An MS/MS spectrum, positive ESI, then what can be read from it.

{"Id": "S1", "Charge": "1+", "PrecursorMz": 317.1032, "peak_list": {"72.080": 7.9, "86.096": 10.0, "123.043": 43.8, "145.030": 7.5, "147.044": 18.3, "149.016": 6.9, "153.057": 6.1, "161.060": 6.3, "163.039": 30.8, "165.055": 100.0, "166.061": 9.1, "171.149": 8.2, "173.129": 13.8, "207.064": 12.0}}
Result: Likely formula C17H16O6 ([M+H]+, ion C17H17O6+). Estimated probability 0.95. Retention time: 2.1 min.
Peaks:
  123.043 C7H7O2+ loss of C10H10O4
  145.030 C9H5O2+ loss of C8H12O4
  147.044 C9H7O2+ loss of C8H10O4
  161.060 C10H9O2+ loss of C7H8O4
  163.039 C9H7O3+ loss of C8H10O3
  165.055 C9H9O3+ loss of C8H8O3

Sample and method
Source given for the study: food metagenome
Acquired on: maXis
Study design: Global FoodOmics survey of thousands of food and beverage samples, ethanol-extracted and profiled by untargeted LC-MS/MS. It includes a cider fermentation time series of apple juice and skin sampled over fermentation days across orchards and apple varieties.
Strain: apple variety Granny
Material: particulate matter from fermenting juice
Extract: methanol
Method: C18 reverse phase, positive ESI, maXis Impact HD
Time: day 21 of fermentation
Latitude and longitude as deposited: 33.09 N, 116.64 W
Title: GFOP - Food - Plate1-26;28
MassIVE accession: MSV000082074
